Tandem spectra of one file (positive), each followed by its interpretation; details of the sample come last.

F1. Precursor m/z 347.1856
199.1118 (30, C14H15O+), 227.1073 (34, C15H15O2+), 227.1438 (27, C16H19O+), 241.1235 (34, C16H17O2+), 241.1588 (27, C17H21O+), 269.1204 (32), 269.1523 (39), 287.1284 (37, C17H19O4+ (loss of C3H8O)), 287.1645 (40, C18H23O3+ (loss of C2H4O2)), 301.1804 (42, C19H25O3+ (loss of CH2O2)), 311.1642 (30), 315.1602 (33, C19H23O4+ (loss of CH4O)), 329.1755 (70, C20H25O4+ (loss of H2O)), 347.1860 (100, precursor)
Assignment: The ion is C20H27O5+. (p = 1.00). Retention 8.6 min.

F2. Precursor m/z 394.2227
271.1694 (21, C18H23O2+), 299.1647 (35, C19H23O3+ (loss of C2H9NO3)), 313.1801 (30, C20H25O3+ (loss of CH7NO3)), 317.1384 (27, C18H21O5+ (loss of C3H11NO)), 317.1752 (23, C19H25O4+ (loss of C2H7NO2)), 327.1602 (31, C20H23O4+ (loss of CH9NO2)), 331.1538 (20), 331.1908 (43, C20H27O4+ (loss of CH5NO2)), 341.1749 (26, C21H25O4+ (loss of 2 H2O + NH3)), 345.1707 (33, C20H25O5+ (loss of CH7NO)), 359.1475 (23), 359.1860 (100, C21H27O5+ (loss of H2O + NH3)), 377.1577 (34), 377.1967 (66, C21H29O6+ (loss of NH3))
Assignment: Ion C21H32NO6+, likely [M+NH4]+ of C21H28O6; structure open. (p = 0.97). Retention 8.6 min.

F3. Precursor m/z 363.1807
157.1012 (42, C12H13+), 225.1282 (42, C16H17O+), 239.1434 (45, C17H19O+), 243.1385 (65, C16H19O2+), 257.1538 (53, C17H21O2+), 267.1392 (38, C18H19O2+ (loss of C2H8O4)), 271.1334 (39, C17H19O3+ (loss of C3H8O3)), 285.1487 (73, C18H21O3+ (loss of C2H6O3)), 303.1593 (44, C18H23O4+ (loss of C2H4O2)), 313.1436 (39, C19H21O4+ (loss of CH6O2)), 317.1753 (39, C19H25O4+ (loss of CH2O2)), 331.1546 (46, C19H23O5+ (loss of CH4O)), 345.1698 (67, C20H25O5+ (loss of H2O)), 363.1803 (100, precursor)
Assignment: The ion is C20H27O6+. (p = 1.00). Retention 8.6 min.

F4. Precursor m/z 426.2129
211.1127 (38, C15H15O+), 257.1179 (45), 271.1337 (65), 289.1445 (40, C17H21O4+), 299.1288 (51, C18H19O4+), 313.1439 (37, C19H21O4+), 317.1390 (60, C18H21O5+), 331.1547 (80, C19H23O5+ (loss of C2H9NO3)), 349.1656 (64, C19H25O6+ (loss of C2H7NO2)), 359.1493 (64, C20H23O6+ (loss of CH9NO2)), 363.1810 (50, C20H27O6+ (loss of CH5NO2)), 377.1602 (100, C20H25O7+ (loss of CH7NO)), 391.1699 (50), 409.1859 (74, C21H29O8+ (loss of NH3))
Assignment: Ion C21H32NO8+, likely [M+NH4]+ of C21H28O8; structure open. (p = 0.93). Retention 8.7 min.

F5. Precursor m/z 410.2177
255.1390 (54), 269.1544 (56, C18H21O2+), 273.1494 (41, C17H21O3+), 297.1493 (45, C19H21O3+), 301.1442 (48, C18H21O4+), 315.1602 (95, C19H23O4+ (loss of C2H9NO3)), 329.1759 (40, C20H25O4+ (loss of CH7NO3)), 333.1710 (68, C19H25O5+ (loss of C2H7NO2)), 343.1550 (56, C20H23O5+ (loss of CH9NO2)), 347.1863 (65, C20H27O5+ (loss of CH5NO2)), 357.1700 (45, C21H25O5+ (loss of 2 H2O + NH3)), 361.1660 (91, C20H25O6+ (loss of CH7NO)), 375.1808 (100, C21H27O6+ (loss of H2O + NH3)), 393.1923 (92, C21H29O7+ (loss of NH3))
Assignment: Ion C21H32NO7+, likely [M+NH4]+ of C21H28O7; structure open. (p = 0.97). Retention 8.7 min.

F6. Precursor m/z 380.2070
239.1440 (21, C17H19O+), 257.1541 (32, C17H21O2+), 267.1382 (21, C18H19O2+), 285.1494 (51, C18H21O3+ (loss of C2H9NO3)), 299.1651 (29, C19H23O3+ (loss of CH7NO3)), 303.1232 (23, C17H19O5+ (loss of C3H11NO)), 303.1599 (40, C18H23O4+ (loss of C2H7NO2)), 313.1441 (30, C19H21O4+ (loss of CH9NO2)), 317.1758 (59, C19H25O4+ (loss of CH5NO2)), 331.1548 (43, C19H23O5+ (loss of CH7NO)), 345.1703 (79, C20H25O5+ (loss of H2O + NH3)), 345.2075 (21), 363.1803 (100, C20H27O6+ (loss of NH3)), 380.2121 (21, precursor)
Assignment: Ion C20H30NO6+, likely [M+NH4]+ of C20H26O6; structure open. (p = 0.98). Retention 8.7 min.

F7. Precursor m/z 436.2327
229.1220 (33), 281.1540 (36), 295.1698 (34, C20H23O2+), 299.1649 (32, C19H23O3+), 313.1436 (38), 341.1755 (60, C21H25O4+ (loss of C2H9NO3)), 355.1908 (38, C22H27O4+ (loss of CH7NO3)), 359.1483 (35), 359.1864 (45, C21H27O5+ (loss of C2H7NO2)), 369.1705 (46, C22H25O5+ (loss of CH9NO2)), 373.2013 (53, C22H29O5+ (loss of CH5NO2)), 387.1841 (74), 401.1966 (100, C23H29O6+ (loss of H2O + NH3)), 419.2114 (80)
Assignment: Ion C23H34NO7+, likely [M+NH4]+ of C23H30O7; structure open. (p = 0.94). Retention 8.7 min.

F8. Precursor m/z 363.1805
159.1177 (32, C12H15+), 197.1321 (41), 215.1071 (34, C14H15O2+), 225.1277 (48, C16H17O+), 229.1231 (36, C15H17O2+), 243.1380 (38, C16H19O2+), 257.1537 (46, C17H21O2+), 271.1336 (33, C17H19O3+ (loss of C3H8O3)), 285.1493 (51, C18H21O3+ (loss of C2H6O3)), 303.1600 (38, C18H23O4+ (loss of C2H4O2)), 317.1753 (32, C19H25O4+ (loss of CH2O2)), 331.1548 (34, C19H23O5+ (loss of CH4O)), 345.1707 (67, C20H25O5+ (loss of H2O)), 363.1809 (100, precursor)
Assignment: The ion is C20H27O6+. (p = 1.00). Retention 8.7 min.

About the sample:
Source given for the study: environmental samples
Acquired on: Q Exactive
Study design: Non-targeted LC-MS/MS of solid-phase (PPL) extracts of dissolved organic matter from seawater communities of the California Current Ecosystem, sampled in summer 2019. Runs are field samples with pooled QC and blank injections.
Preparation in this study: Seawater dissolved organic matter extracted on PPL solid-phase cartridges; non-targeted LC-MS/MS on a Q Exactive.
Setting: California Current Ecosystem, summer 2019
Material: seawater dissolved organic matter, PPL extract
Extract: PPL solid-phase extraction
Project: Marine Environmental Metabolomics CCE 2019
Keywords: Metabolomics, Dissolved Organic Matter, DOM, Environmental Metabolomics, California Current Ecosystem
